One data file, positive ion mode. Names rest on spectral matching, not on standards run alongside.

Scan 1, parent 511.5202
strong (>30%): 256.263 [C16H34NO+]
medium (5-30%): 74.097 [C4H12N+] 104.107 [C5H14NO+] 184.073 257.267 311.234 343.132
weak (<5%): 88.077 102.092 403.284
Annotation?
The ion is C32H67N2O2+. It comes off at 1189 s.

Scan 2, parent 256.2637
strong (>30%): 256.264 [C16H34NO+ precursor]
medium (5-30%): 88.076 [C4H10NO+] 102.092 [C5H12NO+]
weak (<5%): 57.071 [C4H9+] 69.071 [C5H9+] 71.086 [C5H11+] 74.061 [C3H8NO+] 81.019 83.086 [C6H11+] 85.102 [C6H13+] 89.060 89.079 95.086 [C7H11+] 97.102 [C7H13+] 100.076 [C5H10NO+] 116.107 [C6H14NO+] 130.123 [C7H16NO+] 144.139 [C8H18NO+]
What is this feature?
Neutral formula C16H33NO ([M+H]+); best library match Palmitamide, SMILES C(N)(=O)CCCCCCCCCCCCCCC. In shorthand, FA 16:0 amide. Chain isomers are possible. Class: Lipids and lipid-like molecules / Fatty Acyls. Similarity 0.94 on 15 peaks. It comes off at 1191 s.

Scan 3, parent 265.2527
strong (>30%): 67.055 [C5H7+] 69.071 [C5H9+] 81.071 [C6H9+] 83.086 [C6H11+] 90.977 95.086 [C7H11+] 97.102 [C7H13+] 109.102 [C8H13+] 111.117 [C8H15+] 121.101 [C9H13+] 135.117 [C10H15+] 149.133 [C11H17+] 265.252 [C18H33O+ precursor]
medium (5-30%): 55.055 [C4H7+] 57.071 [C4H9+] 71.086 [C5H11+] 79.055 [C6H7+] 85.102 [C6H13+] 93.070 [C7H9+] 97.065 [C6H9O+] 98.105 107.086 [C8H11+] 111.081 [C7H11O+] 123.117 [C9H15+] 137.133 [C10H17+] 151.148 [C11H19+] 163.148 [C12H19+] 247.242 [C18H31+ (H2O lost)]
Which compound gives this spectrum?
The ion is C18H33O+. Class: Fatty Acyls. It comes off at 1198 s.

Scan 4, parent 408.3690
strong (>30%): 89.060 133.086
medium (5-30%): 107.071 [C4H11O3+] 151.096 [C6H15O4+] 195.123 [C8H19O5+]
weak (<5%): 57.071 71.086 74.097 90.064 130.086 134.089 165.018 177.113 369.298
What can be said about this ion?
C22H50NO5+; most likely C22H46O5 as [M+NH4]+. No structure assigned. Class: Organooxygen compounds. It comes off at 1211 s.
Chance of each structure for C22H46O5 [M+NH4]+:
- 2-[2-[2-(2-tetradecoxyethoxy)ethoxy]ethoxy]ethanol, CCCCCCCCCCCCCCOCCOCCOCCOCCO: 0.51
- none of these: 0.49

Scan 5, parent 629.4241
strong (>30%): 629.424 [C32H62NaO10+ precursor]
medium (5-30%): 89.060 [C4H9O2+]
weak (<5%): 57.071 [C4H9+] 59.050 [C3H7O+] 71.086 [C5H11+] 73.065 [C4H9O+] 85.102 [C6H13+] 133.086 149.024 [C8H5O3+] 151.097 [C6H15O4+] 227.200 457.276 485.309 [C24H46NaO8+]
What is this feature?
C32H62NaO10+; most likely C32H62O10 as [M+Na]+. No structure assigned. Class: Fatty Acyls. Another ion of the same compound would help confirm this. It comes off at 1215 s.

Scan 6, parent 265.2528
strong (>30%): 67.055 [C5H7+] 69.071 [C5H9+] 81.071 [C6H9+] 83.086 [C6H11+] 95.086 [C7H11+] 97.102 [C7H13+] 109.102 [C8H13+] 111.117 [C8H15+] 121.102 [C9H13+] 135.117 [C10H15+] 265.253 [C18H33O+ precursor]
medium (5-30%): 55.055 [C4H7+] 57.071 [C4H9+] 71.086 [C5H11+] 79.055 [C6H7+] 85.102 [C6H13+] 90.977 93.071 [C7H9+] 97.065 [C6H9O+] 98.105 107.086 [C8H11+] 111.081 [C7H11O+] 123.117 [C9H15+] 125.096 [C8H13O+] 149.133 [C11H17+] 163.148 [C12H19+] 165.164 [C12H21+] 247.242 [C18H31+ (H2O lost)]
What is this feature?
The ion is C18H33O+. Class: Fatty Acyls. It comes off at 1220 s.

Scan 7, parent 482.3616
strong (>30%): 104.108 [C5H14NO+]
medium (5-30%): 86.097 [C5H12N+] 105.111 125.000 [C2H6O4P+] 184.074 [C5H15NO4P+]
weak (<5%): 60.082 [C3H10N+] 188.022 361.168
What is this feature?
[M+H]+ of LPC O-16:0, C24H52NO6P; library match, given at the level the spectrum supports. The spectrum gives chain length, not branching or attachment site. Compound class: ether lysophosphatidylcholine. It comes off at 1231 s.

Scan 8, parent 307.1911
strong (>30%): 149.023 [C8H5O3+]
medium (5-30%): 57.071 [C4H9+] 71.086 [C5H11+] 150.027 177.055 [C10H9O3+] 220.906 238.916
weak (<5%): 74.097 84.960 202.896 221.907 264.076 270.278 273.082
Best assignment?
C18H27O4+; most likely C18H26O4 as [M+H]+. No structure assigned. Class: Benzene and substituted derivatives. It comes off at 1261 s.

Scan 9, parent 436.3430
strong (>30%): 149.024 [C8H5O3+]
medium (5-30%): 57.071 [C4H9+] 71.086 [C5H11+] 74.097 346.064 348.107 357.265
weak (<5%): 51.922 117.085
Annotation?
The ion is C26H46NO4+. Class: Benzene and substituted derivatives. It comes off at 1284 s.

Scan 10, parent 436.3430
strong (>30%): 149.023 [C8H5O3+]
medium (5-30%): 57.071 [C4H9+] 71.086 [C5H11+] 74.097 150.027
weak (<5%): 59.987 100.941 106.995 112.877 157.086 394.061
Which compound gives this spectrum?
C26H46NO4+; most likely C26H42O4 as [M+NH4]+. No structure assigned. Class: Benzene and substituted derivatives. It comes off at 1308 s.

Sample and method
Sample origin: Theonella swinhoei
Mass spectrometer: Q Exactive
This injection: strain: yellow chemotype
Project: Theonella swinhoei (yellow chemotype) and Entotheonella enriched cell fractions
